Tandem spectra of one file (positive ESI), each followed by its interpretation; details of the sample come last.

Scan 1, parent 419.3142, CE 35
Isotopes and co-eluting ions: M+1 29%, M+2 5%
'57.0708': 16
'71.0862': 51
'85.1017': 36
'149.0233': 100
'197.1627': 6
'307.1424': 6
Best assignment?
Level 4: C26H43O4+. Retention 25.6 min.
Peaks: m/z 57.0708 C4H9+; m/z 71.0862 C5H11+; m/z 85.1017 C6H13+; m/z 149.0233 C8H5O3+

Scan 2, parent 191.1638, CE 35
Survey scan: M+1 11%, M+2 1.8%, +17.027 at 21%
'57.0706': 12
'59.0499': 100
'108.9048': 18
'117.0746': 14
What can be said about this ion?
Ion C10H23O3+, likely [M+H]+ of C10H22O3; structure open. Class: Organooxygen compounds. (p = 0.99). Retention 25.6 min.
Candidates for C10H22O3 [M+H]+, with the chance of each: 1-(1-butoxypropan-2-yloxy)propan-2-ol, CCCCOCC(C)OCC(C)O 0.19; 2-(2-butoxypropoxy)propan-1-ol, CCCCOC(C)COC(C)CO 0.03; none of these 0.78
Peaks: m/z 57.0706 C4H9+; m/z 59.0499 C3H7O+

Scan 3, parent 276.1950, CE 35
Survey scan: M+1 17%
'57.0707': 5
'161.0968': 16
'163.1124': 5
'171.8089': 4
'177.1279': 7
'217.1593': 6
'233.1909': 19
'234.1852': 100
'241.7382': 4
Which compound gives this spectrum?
Composition C17H26NO2+; not identified further. (p = 0.93). Retention 25.7 min.
Candidates for C17H25NO2 [M+H]+, with the chance of each: CC(C)(C)c1cc(C2CC(=O)N2)cc(C(C)(C)C)c1O (in silico) 0.10; 3-(3,5-ditert-butyl-2-hydroxyphenyl)prop-2-enamide, CC(C)(C)c1cc(C=CC(N)=O)c(O)c(C(C)(C)C)c1 0.03; none of these 0.87
Peaks: m/z 57.0707 C4H9+; m/z 161.0968 C11H13O+; m/z 163.1124 C11H15O+; m/z 177.1279 C12H17O+ (C5H9NO lost); m/z 217.1593 C15H21O+ (C2H5NO lost); m/z 233.1909 C16H25O+ (HNCO lost); m/z 234.1852 C15H24NO+ (C2H2O lost)

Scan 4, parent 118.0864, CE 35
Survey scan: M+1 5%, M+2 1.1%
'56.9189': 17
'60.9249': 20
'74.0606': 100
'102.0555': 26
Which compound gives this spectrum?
Composition C5H12NO2+; not identified further. (p = 0.98). Retention 25.7 min.
Peaks: m/z 74.0606 C3H8NO+ (C2H4O lost); m/z 102.0555 C4H8NO2+ (CH4 lost)

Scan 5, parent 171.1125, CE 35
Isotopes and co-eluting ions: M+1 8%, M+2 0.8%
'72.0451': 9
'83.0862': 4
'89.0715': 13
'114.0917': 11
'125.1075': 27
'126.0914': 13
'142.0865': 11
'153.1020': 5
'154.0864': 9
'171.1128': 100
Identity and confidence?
Composition C8H15N2O2+; not identified further. (p = 0.99). Retention 25.7 min.
Candidates for C8H14N2O2 [M+H]+, with the chance of each: 1,5-diazecane-2,6-dione, O=C1CCCCNC(=O)CCN1 0.10; none of these 0.90
Peaks: m/z 72.0451 C3H6NO+ (C5H9NO lost); m/z 83.0862 C6H11+ (C2H4N2O2 lost); m/z 89.0715 C3H9N2O+ (C5H6O lost); m/z 114.0917 C6H12NO+ (C2H3NO lost); m/z 125.1075 C7H13N2+ (CH2O2 lost); m/z 126.0914 C7H12NO+ (CH3NO lost); m/z 142.0865 C7H12NO2+ (CH3N lost); m/z 153.1020 C8H13N2O+ (H2O lost); m/z 154.0864 C8H12NO2+ (NH3 lost); m/z 171.1128 C8H15N2O2+ precursor

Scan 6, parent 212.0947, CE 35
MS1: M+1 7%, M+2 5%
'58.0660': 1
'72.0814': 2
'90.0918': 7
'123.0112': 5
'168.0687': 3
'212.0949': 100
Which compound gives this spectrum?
Composition C7H18NO4S+; not identified further. Class: Organic sulfonic acids and derivatives. (p = 1.00). Retention 25.8 min.
Peaks: m/z 58.0660 C3H8N+; m/z 72.0814 C4H10N+; m/z 90.0918 C4H12NO+; m/z 123.0112 C3H7O3S+ (C4H11NO lost); m/z 168.0687 C5H14NO3S+ (C2H4O lost); m/z 212.0949 C7H18NO4S+ precursor

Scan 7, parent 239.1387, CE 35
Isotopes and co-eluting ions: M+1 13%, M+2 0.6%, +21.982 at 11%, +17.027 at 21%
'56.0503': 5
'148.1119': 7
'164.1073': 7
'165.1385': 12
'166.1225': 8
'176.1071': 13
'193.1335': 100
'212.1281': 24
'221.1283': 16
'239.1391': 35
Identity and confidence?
Composition C12H19N2O3+; not identified further. Class: Carboxylic acids and derivatives. (p = 0.98). Retention 25.8 min.
Candidates for C12H18N2O3 [M+H]+, with the chance of each: O=C(O)C1C2CNCC(C2)C2CCCC(=O)N21 0.04; 2-amino-6-(2-formyl-5-methylpyrrol-1-yl)hexanoic acid, Cc1ccc(C=O)n1CCCCC(N)C(=O)O (in silico) 0.04; O=C(O)C1CC2(CN1)CC1(CCCC1)NC2=O 0.03; none of these 0.89
Peaks: m/z 56.0503 C3H6N+; m/z 148.1119 C10H14N+ (C2H5NO3 lost); m/z 164.1073 C10H14NO+ (C2H5NO2 lost); m/z 165.1385 C10H17N2+ (C2H2O3 lost); m/z 166.1225 C10H16NO+ (C2H3NO2 lost); m/z 176.1071 C11H14NO+ (CH5NO2 lost); m/z 193.1335 C11H17N2O+ (CH2O2 lost); m/z 212.1281 C11H18NO3+ (HCN lost); m/z 221.1283 C12H17N2O2+ (H2O lost); m/z 239.1391 C12H19N2O3+ precursor

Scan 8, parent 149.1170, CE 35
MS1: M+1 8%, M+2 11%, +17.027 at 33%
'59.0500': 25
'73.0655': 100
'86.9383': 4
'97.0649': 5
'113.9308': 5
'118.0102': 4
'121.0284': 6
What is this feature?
Ion C7H17O3+, likely [M+H]+ of C7H16O3; structure open. Class: Organooxygen compounds. (p = 0.98). Retention 25.9 min.
Candidates for C7H16O3 [M+H]+, with the chance of each: 1-(1-methoxypropan-2-yloxy)propan-2-ol, COCC(C)OCC(C)O 0.21; 2-(2-methoxypropoxy)propan-1-ol, COC(C)COC(C)CO 0.03; none of these 0.76
Peaks: m/z 59.0500 C3H7O+ (C4H10O2 lost); m/z 73.0655 C4H9O+ (C3H8O2 lost); m/z 97.0649 C6H9O+ (CH8O2 lost)

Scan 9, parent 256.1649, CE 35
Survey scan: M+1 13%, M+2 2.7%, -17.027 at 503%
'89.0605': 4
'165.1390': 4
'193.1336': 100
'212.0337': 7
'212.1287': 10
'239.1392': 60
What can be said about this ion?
Ion C12H22N3O3+, likely [M+NH4]+ of C12H18N2O3; structure open. (p = 0.94). Retention 26.0 min.
Peaks: m/z 165.1390 C10H17N2+ (C2H5NO3 lost); m/z 193.1336 C11H17N2O+ (CH5NO2 lost); m/z 212.1287 C11H18NO3+ (CH4N2 lost); m/z 239.1392 C12H19N2O3+ (NH3 lost)

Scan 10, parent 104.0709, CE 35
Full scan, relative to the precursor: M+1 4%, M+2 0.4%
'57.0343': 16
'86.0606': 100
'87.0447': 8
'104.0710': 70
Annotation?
Composition C4H10NO2+; not identified further. (p = 0.95). Retention 26.0 min.
Candidates for C4H9NO2 [M+H]+, with the chance of each: HBA, CC(O)CC(N)=O 0.06; amino(oxetan-3-yl)methanol, NC(O)C1COC1 0.04; 3-amino-2-hydroxybutanal, CC(N)C(O)C=O 0.04; none of these 0.86
Peaks: m/z 57.0343 C3H5O+ (CH5NO lost); m/z 86.0606 C4H8NO+ (H2O lost); m/z 87.0447 C4H7O2+ (NH3 lost); m/z 104.0710 C4H10NO2+ precursor

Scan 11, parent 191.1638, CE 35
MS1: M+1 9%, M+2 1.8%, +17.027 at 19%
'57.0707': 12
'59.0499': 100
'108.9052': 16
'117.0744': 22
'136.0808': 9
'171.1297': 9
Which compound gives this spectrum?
Ion C10H23O3+, likely [M+H]+ of C10H22O3; structure open. Class: Organooxygen compounds. (p = 0.98). Retention 26.0 min.
Candidates for C10H22O3 [M+H]+, with the chance of each: 1-(1-butoxypropan-2-yloxy)propan-2-ol, CCCCOCC(C)OCC(C)O 0.19; 2-(2-butoxypropoxy)propan-1-ol, CCCCOC(C)COC(C)CO 0.03; none of these 0.78
Peaks: m/z 57.0707 C4H9+; m/z 59.0499 C3H7O+

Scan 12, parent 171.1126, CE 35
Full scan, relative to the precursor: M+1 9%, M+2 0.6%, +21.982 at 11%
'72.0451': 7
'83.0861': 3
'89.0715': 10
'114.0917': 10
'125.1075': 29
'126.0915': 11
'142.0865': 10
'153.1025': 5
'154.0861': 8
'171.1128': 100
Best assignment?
Composition C8H15N2O2+; not identified further. (p = 0.99). Retention 26.2 min.
Candidates for C8H14N2O2 [M+H]+, with the chance of each: 1,5-diazecane-2,6-dione, O=C1CCCCNC(=O)CCN1 0.10; none of these 0.90
Peaks: m/z 72.0451 C3H6NO+ (C5H9NO lost); m/z 83.0861 C6H11+ (C2H4N2O2 lost); m/z 89.0715 C3H9N2O+ (C5H6O lost); m/z 114.0917 C6H12NO+ (C2H3NO lost); m/z 125.1075 C7H13N2+ (CH2O2 lost); m/z 126.0915 C7H12NO+ (CH3NO lost); m/z 142.0865 C7H12NO2+ (CH3N lost); m/z 153.1025 C8H13N2O+ (H2O lost); m/z 154.0861 C8H12NO2+ (NH3 lost); m/z 171.1128 C8H15N2O2+ precursor

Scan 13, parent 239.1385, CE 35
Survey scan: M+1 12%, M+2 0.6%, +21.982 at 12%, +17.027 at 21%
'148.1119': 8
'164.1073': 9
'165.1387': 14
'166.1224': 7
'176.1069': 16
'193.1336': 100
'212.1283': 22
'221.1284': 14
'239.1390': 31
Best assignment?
Composition C12H19N2O3+; not identified further. Class: Carboxylic acids and derivatives. (p = 0.98). Retention 26.2 min.
Candidates for C12H18N2O3 [M+H]+, with the chance of each: O=C(O)C1C2CNCC(C2)C2CCCC(=O)N21 0.04; 2-amino-6-(2-formyl-5-methylpyrrol-1-yl)hexanoic acid, Cc1ccc(C=O)n1CCCCC(N)C(=O)O (in silico) 0.04; O=C(O)C1CC2(CN1)CC1(CCCC1)NC2=O 0.03; none of these 0.89
Peaks: m/z 148.1119 C10H14N+ (C2H5NO3 lost); m/z 164.1073 C10H14NO+ (C2H5NO2 lost); m/z 165.1387 C10H17N2+ (C2H2O3 lost); m/z 166.1224 C10H16NO+ (C2H3NO2 lost); m/z 176.1069 C11H14NO+ (CH5NO2 lost); m/z 193.1336 C11H17N2O+ (CH2O2 lost); m/z 212.1283 C11H18NO3+ (HCN lost); m/z 221.1284 C12H17N2O2+ (H2O lost); m/z 239.1390 C12H19N2O3+ precursor

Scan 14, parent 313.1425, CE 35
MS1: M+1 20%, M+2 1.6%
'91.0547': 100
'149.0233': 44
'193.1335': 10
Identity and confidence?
Unknown. Retention 26.3 min.

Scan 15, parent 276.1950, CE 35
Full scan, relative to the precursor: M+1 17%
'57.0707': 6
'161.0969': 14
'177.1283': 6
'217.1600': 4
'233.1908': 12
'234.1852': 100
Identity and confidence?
Composition C17H26NO2+; not identified further. (p = 0.93). Retention 26.3 min.
Peaks: m/z 57.0707 C4H9+; m/z 161.0969 C11H13O+; m/z 177.1283 C12H17O+ (C5H9NO lost); m/z 217.1600 C15H21O+ (C2H5NO lost); m/z 233.1908 C16H25O+ (HNCO lost); m/z 234.1852 C15H24NO+ (C2H2O lost)

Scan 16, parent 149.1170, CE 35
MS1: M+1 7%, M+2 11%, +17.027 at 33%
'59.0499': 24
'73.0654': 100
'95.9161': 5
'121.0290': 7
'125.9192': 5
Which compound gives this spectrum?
Ion C7H17O3+, likely [M+H]+ of C7H16O3; structure open. Class: Organooxygen compounds. (p = 0.98). Retention 26.3 min.
Candidates for C7H16O3 [M+H]+, with the chance of each: 1-(1-methoxypropan-2-yloxy)propan-2-ol, COCC(C)OCC(C)O 0.21; 2-(2-methoxypropoxy)propan-1-ol, COC(C)COC(C)CO 0.03; none of these 0.76
Peaks: m/z 59.0499 C3H7O+ (C4H10O2 lost); m/z 73.0654 C4H9O+ (C3H8O2 lost)

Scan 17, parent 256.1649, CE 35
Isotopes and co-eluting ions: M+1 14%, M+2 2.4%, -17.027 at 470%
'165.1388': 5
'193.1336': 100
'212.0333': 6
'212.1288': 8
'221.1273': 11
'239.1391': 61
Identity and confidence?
Ion C12H22N3O3+, likely [M+NH4]+ of C12H18N2O3; structure open. (p = 0.94). Retention 26.3 min.
Peaks: m/z 165.1388 C10H17N2+ (C2H5NO3 lost); m/z 193.1336 C11H17N2O+ (CH5NO2 lost); m/z 212.1288 C11H18NO3+ (CH4N2 lost); m/z 221.1273 C12H17N2O2+ (H2O + NH3 lost); m/z 239.1391 C12H19N2O3+ (NH3 lost)

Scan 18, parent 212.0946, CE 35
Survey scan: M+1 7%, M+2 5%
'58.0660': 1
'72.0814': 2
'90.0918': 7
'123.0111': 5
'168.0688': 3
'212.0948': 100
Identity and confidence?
Composition C7H18NO4S+; not identified further. Class: Organic sulfonic acids and derivatives. (p = 1.00). Retention 26.5 min.
Peaks: m/z 58.0660 C3H8N+; m/z 72.0814 C4H10N+; m/z 90.0918 C4H12NO+; m/z 123.0111 C3H7O3S+ (C4H11NO lost); m/z 168.0688 C5H14NO3S+ (C2H4O lost); m/z 212.0948 C7H18NO4S+ precursor

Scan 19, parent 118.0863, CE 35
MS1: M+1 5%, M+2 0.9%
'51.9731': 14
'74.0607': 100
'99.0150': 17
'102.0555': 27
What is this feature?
Composition C5H12NO2+; not identified further. (p = 1.00). Retention 26.6 min.
Peaks: m/z 74.0607 C3H8NO+ (C2H4O lost); m/z 102.0555 C4H8NO2+ (CH4 lost)

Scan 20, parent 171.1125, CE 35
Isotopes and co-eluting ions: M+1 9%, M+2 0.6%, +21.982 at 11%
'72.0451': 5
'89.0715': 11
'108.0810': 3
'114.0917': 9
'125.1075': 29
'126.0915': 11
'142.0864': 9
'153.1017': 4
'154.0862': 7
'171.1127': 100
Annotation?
Composition C8H15N2O2+; not identified further. (p = 0.99). Retention 26.6 min.
Candidates for C8H14N2O2 [M+H]+, with the chance of each: 1,5-diazecane-2,6-dione, O=C1CCCCNC(=O)CCN1 0.10; none of these 0.90
Peaks: m/z 72.0451 C3H6NO+ (C5H9NO lost); m/z 89.0715 C3H9N2O+ (C5H6O lost); m/z 108.0810 C7H10N+ (CH5NO2 lost); m/z 114.0917 C6H12NO+ (C2H3NO lost); m/z 125.1075 C7H13N2+ (CH2O2 lost); m/z 126.0915 C7H12NO+ (CH3NO lost); m/z 142.0864 C7H12NO2+ (CH3N lost); m/z 153.1017 C8H13N2O+ (H2O lost); m/z 154.0862 C8H12NO2+ (NH3 lost); m/z 171.1127 C8H15N2O2+ precursor

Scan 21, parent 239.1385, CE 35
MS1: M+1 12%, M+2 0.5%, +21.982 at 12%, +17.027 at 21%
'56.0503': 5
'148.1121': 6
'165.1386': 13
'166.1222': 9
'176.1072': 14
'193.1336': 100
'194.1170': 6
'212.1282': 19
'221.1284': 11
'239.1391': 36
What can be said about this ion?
Composition C12H19N2O3+; not identified further. Class: Carboxylic acids and derivatives. (p = 0.98). Retention 26.6 min.
Candidates for C12H18N2O3 [M+H]+, with the chance of each: O=C(O)C1C2CNCC(C2)C2CCCC(=O)N21 0.04; 2-amino-6-(2-formyl-5-methylpyrrol-1-yl)hexanoic acid, Cc1ccc(C=O)n1CCCCC(N)C(=O)O (in silico) 0.04; O=C(O)C1CC2(CN1)CC1(CCCC1)NC2=O 0.03; none of these 0.89
Peaks: m/z 56.0503 C3H6N+; m/z 148.1121 C10H14N+ (C2H5NO3 lost); m/z 165.1386 C10H17N2+ (C2H2O3 lost); m/z 166.1222 C10H16NO+ (C2H3NO2 lost); m/z 176.1072 C11H14NO+ (CH5NO2 lost); m/z 193.1336 C11H17N2O+ (CH2O2 lost); m/z 194.1170 C11H16NO2+ (CH3NO lost); m/z 212.1282 C11H18NO3+ (HCN lost); m/z 221.1284 C12H17N2O2+ (H2O lost); m/z 239.1391 C12H19N2O3+ precursor

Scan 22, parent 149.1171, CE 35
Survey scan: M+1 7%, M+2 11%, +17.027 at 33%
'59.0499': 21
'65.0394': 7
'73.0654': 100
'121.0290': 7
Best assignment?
Ion C7H17O3+, likely [M+H]+ of C7H16O3; structure open. Class: Organooxygen compounds. (p = 0.98). Retention 26.7 min.
Candidates for C7H16O3 [M+H]+, with the chance of each: 1-(1-methoxypropan-2-yloxy)propan-2-ol, COCC(C)OCC(C)O 0.21; 2-(2-methoxypropoxy)propan-1-ol, COC(C)COC(C)CO 0.03; none of these 0.76
Peaks: m/z 59.0499 C3H7O+ (C4H10O2 lost); m/z 65.0394 C5H5+ (C2H12O3 lost); m/z 73.0654 C4H9O+ (C3H8O2 lost)

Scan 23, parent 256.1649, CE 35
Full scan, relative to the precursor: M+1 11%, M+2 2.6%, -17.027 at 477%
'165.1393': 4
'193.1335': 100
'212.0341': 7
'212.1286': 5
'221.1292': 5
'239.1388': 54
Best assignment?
Ion C12H22N3O3+, likely [M+NH4]+ of C12H18N2O3; structure open. (p = 0.94). Retention 26.7 min.
Peaks: m/z 165.1393 C10H17N2+ (C2H5NO3 lost); m/z 193.1335 C11H17N2O+ (CH5NO2 lost); m/z 212.1286 C11H18NO3+ (CH4N2 lost); m/z 221.1292 C12H17N2O2+ (H2O + NH3 lost); m/z 239.1388 C12H19N2O3+ (NH3 lost)

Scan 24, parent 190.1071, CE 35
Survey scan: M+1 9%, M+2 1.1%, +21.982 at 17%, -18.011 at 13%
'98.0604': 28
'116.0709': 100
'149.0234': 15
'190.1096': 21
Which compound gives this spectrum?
Composition C8H16NO4+; not identified further. Class: Carboxylic acids and derivatives. (p = 1.00). Retention 26.8 min.
Peaks: m/z 98.0604 C5H8NO+ (C3H8O3 lost); m/z 116.0709 C5H10NO2+ (C3H6O2 lost); m/z 190.1096 C8H16NO4+ precursor

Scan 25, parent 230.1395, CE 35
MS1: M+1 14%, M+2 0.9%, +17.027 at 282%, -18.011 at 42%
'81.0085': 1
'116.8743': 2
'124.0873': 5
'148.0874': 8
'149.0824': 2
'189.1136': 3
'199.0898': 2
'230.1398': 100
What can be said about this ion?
Composition C12H16N5+; not identified further. Class: Diazines. (p = 1.00). Retention 26.8 min.
Peaks: m/z 124.0873 C6H10N3+; m/z 148.0874 C8H10N3+ (C4H6N2 lost); m/z 149.0824 C7H9N4+ (C5H7N lost); m/z 189.1136 C10H13N4+ (C2H3N lost); m/z 230.1398 C12H16N5+ precursor

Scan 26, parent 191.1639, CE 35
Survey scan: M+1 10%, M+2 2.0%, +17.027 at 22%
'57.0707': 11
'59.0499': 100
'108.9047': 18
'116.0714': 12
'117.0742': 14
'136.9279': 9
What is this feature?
Ion C10H23O3+, likely [M+H]+ of C10H22O3; structure open. Class: Organooxygen compounds. (p = 0.99). Retention 26.9 min.
Candidates for C10H22O3 [M+H]+, with the chance of each: 1-(1-butoxypropan-2-yloxy)propan-2-ol, CCCCOCC(C)OCC(C)O 0.19; 2-(2-butoxypropoxy)propan-1-ol, CCCCOC(C)COC(C)CO 0.03; none of these 0.78
Peaks: m/z 57.0707 C4H9+; m/z 59.0499 C3H7O+

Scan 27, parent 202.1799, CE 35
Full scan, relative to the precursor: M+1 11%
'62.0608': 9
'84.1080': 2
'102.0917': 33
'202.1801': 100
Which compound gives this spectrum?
Composition C11H24NO2+; not identified further. (p = 0.98). Retention 26.9 min.
Candidates for C11H23NO2 [M+H]+, with the chance of each: 4-Hydroxy-1-(2-hydroxyethyl)-2,2,6,6-tetramethylpiperidine, CC1(C)CC(O)CC(C)(C)N1CCO 0.46; none of these 0.54
Peaks: m/z 62.0608 C2H8NO+; m/z 102.0917 C5H12NO+; m/z 202.1801 C11H24NO2+ precursor

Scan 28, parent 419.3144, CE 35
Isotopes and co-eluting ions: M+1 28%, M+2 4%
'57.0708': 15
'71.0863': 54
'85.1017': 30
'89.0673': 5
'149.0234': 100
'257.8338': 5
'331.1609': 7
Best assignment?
Level 4: C26H43O4+. Retention 26.9 min.
Peaks: m/z 57.0708 C4H9+; m/z 71.0863 C5H11+; m/z 85.1017 C6H13+; m/z 149.0234 C8H5O3+

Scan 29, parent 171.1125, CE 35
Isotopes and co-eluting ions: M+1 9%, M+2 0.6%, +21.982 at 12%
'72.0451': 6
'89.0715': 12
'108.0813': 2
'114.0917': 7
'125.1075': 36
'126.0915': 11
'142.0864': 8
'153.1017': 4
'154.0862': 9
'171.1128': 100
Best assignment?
Composition C8H15N2O2+; not identified further. (p = 0.99). Retention 27.0 min.
Candidates for C8H14N2O2 [M+H]+, with the chance of each: 1,5-diazecane-2,6-dione, O=C1CCCCNC(=O)CCN1 0.10; none of these 0.90
Peaks: m/z 72.0451 C3H6NO+ (C5H9NO lost); m/z 89.0715 C3H9N2O+ (C5H6O lost); m/z 108.0813 C7H10N+ (CH5NO2 lost); m/z 114.0917 C6H12NO+ (C2H3NO lost); m/z 125.1075 C7H13N2+ (CH2O2 lost); m/z 126.0915 C7H12NO+ (CH3NO lost); m/z 142.0864 C7H12NO2+ (CH3N lost); m/z 153.1017 C8H13N2O+ (H2O lost); m/z 154.0862 C8H12NO2+ (NH3 lost); m/z 171.1128 C8H15N2O2+ precursor

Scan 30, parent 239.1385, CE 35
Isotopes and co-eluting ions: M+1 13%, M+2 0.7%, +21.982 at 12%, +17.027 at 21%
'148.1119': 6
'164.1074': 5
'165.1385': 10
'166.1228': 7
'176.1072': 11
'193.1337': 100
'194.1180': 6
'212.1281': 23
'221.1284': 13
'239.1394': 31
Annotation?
Composition C12H19N2O3+; not identified further. Class: Carboxylic acids and derivatives. (p = 0.98). Retention 27.0 min.
Candidates for C12H18N2O3 [M+H]+, with the chance of each: O=C(O)C1C2CNCC(C2)C2CCCC(=O)N21 0.04; 2-amino-6-(2-formyl-5-methylpyrrol-1-yl)hexanoic acid, Cc1ccc(C=O)n1CCCCC(N)C(=O)O (in silico) 0.04; O=C(O)C1CC2(CN1)CC1(CCCC1)NC2=O 0.03; none of these 0.89
Peaks: m/z 148.1119 C10H14N+ (C2H5NO3 lost); m/z 164.1074 C10H14NO+ (C2H5NO2 lost); m/z 165.1385 C10H17N2+ (C2H2O3 lost); m/z 166.1228 C10H16NO+ (C2H3NO2 lost); m/z 176.1072 C11H14NO+ (CH5NO2 lost); m/z 193.1337 C11H17N2O+ (CH2O2 lost); m/z 194.1180 C11H16NO2+ (CH3NO lost); m/z 212.1281 C11H18NO3+ (HCN lost); m/z 221.1284 C12H17N2O2+ (H2O lost); m/z 239.1394 C12H19N2O3+ precursor

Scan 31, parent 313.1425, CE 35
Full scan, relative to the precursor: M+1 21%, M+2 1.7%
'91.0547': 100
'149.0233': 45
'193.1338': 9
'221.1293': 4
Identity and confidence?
No annotation. Retention 27.1 min.

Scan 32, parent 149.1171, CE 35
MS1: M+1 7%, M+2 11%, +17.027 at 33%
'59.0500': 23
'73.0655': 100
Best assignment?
Composition C7H17O3+; not identified further. Class: Organooxygen compounds. (p = 0.99). Retention 27.2 min.
Candidates for C7H16O3 [M+H]+, with the chance of each: 1-(1-methoxypropan-2-yloxy)propan-2-ol, COCC(C)OCC(C)O 0.07; CC(CO)OCC(C)(C)O (in silico) 0.06; 3-(2-methoxypropan-2-yloxy)propan-1-ol, COC(C)(C)OCCCO 0.03; none of these 0.84
Peaks: m/z 59.0500 C3H7O+ (C4H10O2 lost); m/z 73.0655 C4H9O+ (C3H8O2 lost)

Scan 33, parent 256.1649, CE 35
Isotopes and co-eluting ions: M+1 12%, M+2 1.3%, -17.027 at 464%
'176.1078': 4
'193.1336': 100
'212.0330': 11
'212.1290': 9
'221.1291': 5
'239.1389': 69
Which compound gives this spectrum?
Ion C12H22N3O3+, likely [M+NH4]+ of C12H18N2O3; structure open. (p = 0.94). Retention 27.2 min.
Peaks: m/z 176.1078 C11H14NO+ (CH8N2O2 lost); m/z 193.1336 C11H17N2O+ (CH5NO2 lost); m/z 212.1290 C11H18NO3+ (CH4N2 lost); m/z 221.1291 C12H17N2O2+ (H2O + NH3 lost); m/z 239.1389 C12H19N2O3+ (NH3 lost)

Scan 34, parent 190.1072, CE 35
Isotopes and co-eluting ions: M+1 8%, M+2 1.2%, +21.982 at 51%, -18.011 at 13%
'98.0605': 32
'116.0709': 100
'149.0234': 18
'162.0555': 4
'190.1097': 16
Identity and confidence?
Composition C8H16NO4+; not identified further. Class: Carboxylic acids and derivatives. (p = 1.00). Retention 27.2 min.
Peaks: m/z 98.0605 C5H8NO+ (C3H8O3 lost); m/z 116.0709 C5H10NO2+ (C3H6O2 lost)

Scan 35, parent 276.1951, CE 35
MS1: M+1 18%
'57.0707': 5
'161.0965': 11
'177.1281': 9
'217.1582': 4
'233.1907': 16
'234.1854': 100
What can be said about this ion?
Composition C17H26NO2+; not identified further. (p = 0.93). Retention 27.3 min.
Candidates for C17H25NO2 [M+H]+, with the chance of each: CC(C)(C)c1cc(C2CC(=O)N2)cc(C(C)(C)C)c1O (in silico) 0.10; 3-(3,5-ditert-butyl-2-hydroxyphenyl)prop-2-enamide, CC(C)(C)c1cc(C=CC(N)=O)c(O)c(C(C)(C)C)c1 0.03; none of these 0.87
Peaks: m/z 57.0707 C4H9+; m/z 161.0965 C11H13O+; m/z 177.1281 C12H17O+ (C5H9NO lost); m/z 217.1582 C15H21O+ (C2H5NO lost); m/z 233.1907 C16H25O+ (HNCO lost); m/z 234.1854 C15H24NO+ (C2H2O lost)

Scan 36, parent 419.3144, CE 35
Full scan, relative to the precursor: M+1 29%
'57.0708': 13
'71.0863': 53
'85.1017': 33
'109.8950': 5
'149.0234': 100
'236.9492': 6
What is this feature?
Precursor ion composition C26H43O4+; no structure assigned. Retention 27.3 min.
Peaks: m/z 57.0708 C4H9+; m/z 71.0863 C5H11+; m/z 85.1017 C6H13+; m/z 149.0234 C8H5O3+

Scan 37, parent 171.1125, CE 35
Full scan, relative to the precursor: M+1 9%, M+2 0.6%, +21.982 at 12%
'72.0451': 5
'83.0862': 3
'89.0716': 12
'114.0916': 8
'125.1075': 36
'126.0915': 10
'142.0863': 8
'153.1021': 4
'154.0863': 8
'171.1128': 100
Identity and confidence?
Composition C8H15N2O2+; not identified further. (p = 0.99). Retention 27.5 min.
Candidates for C8H14N2O2 [M+H]+, with the chance of each: 1,5-diazecane-2,6-dione, O=C1CCCCNC(=O)CCN1 0.10; none of these 0.90
Peaks: m/z 72.0451 C3H6NO+ (C5H9NO lost); m/z 83.0862 C6H11+ (C2H4N2O2 lost); m/z 89.0716 C3H9N2O+ (C5H6O lost); m/z 114.0916 C6H12NO+ (C2H3NO lost); m/z 125.1075 C7H13N2+ (CH2O2 lost); m/z 126.0915 C7H12NO+ (CH3NO lost); m/z 142.0863 C7H12NO2+ (CH3N lost); m/z 153.1021 C8H13N2O+ (H2O lost); m/z 154.0863 C8H12NO2+ (NH3 lost); m/z 171.1128 C8H15N2O2+ precursor

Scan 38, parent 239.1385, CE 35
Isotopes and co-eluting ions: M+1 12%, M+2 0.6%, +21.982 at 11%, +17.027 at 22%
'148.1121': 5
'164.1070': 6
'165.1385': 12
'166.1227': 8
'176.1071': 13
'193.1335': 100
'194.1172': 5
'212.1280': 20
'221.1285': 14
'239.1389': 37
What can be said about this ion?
Composition C12H19N2O3+; not identified further. Class: Carboxylic acids and derivatives. (p = 0.98). Retention 27.5 min.
Candidates for C12H18N2O3 [M+H]+, with the chance of each: O=C(O)C1C2CNCC(C2)C2CCCC(=O)N21 0.04; 2-amino-6-(2-formyl-5-methylpyrrol-1-yl)hexanoic acid, Cc1ccc(C=O)n1CCCCC(N)C(=O)O (in silico) 0.04; O=C(O)C1CC2(CN1)CC1(CCCC1)NC2=O 0.03; none of these 0.89
Peaks: m/z 148.1121 C10H14N+ (C2H5NO3 lost); m/z 164.1070 C10H14NO+ (C2H5NO2 lost); m/z 165.1385 C10H17N2+ (C2H2O3 lost); m/z 166.1227 C10H16NO+ (C2H3NO2 lost); m/z 176.1071 C11H14NO+ (CH5NO2 lost); m/z 193.1335 C11H17N2O+ (CH2O2 lost); m/z 194.1172 C11H16NO2+ (CH3NO lost); m/z 212.1280 C11H18NO3+ (HCN lost); m/z 221.1285 C12H17N2O2+ (H2O lost); m/z 239.1389 C12H19N2O3+ precursor

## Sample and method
Sample origin: Mus musculus
Acquired on: Thermo Q Exactive Orbitrap
Sample: material: fetal brain; health: diabetic pregnancy (hyperglycemic); treatment: 13C-glucose infusion of dam for 3 hours; genotype: Akita diabetic dam; time: embryonic day 18; chromatography: HILIC; SeQuant ZIC-HILIC (150 x 2.1mm,5um)
Dataset: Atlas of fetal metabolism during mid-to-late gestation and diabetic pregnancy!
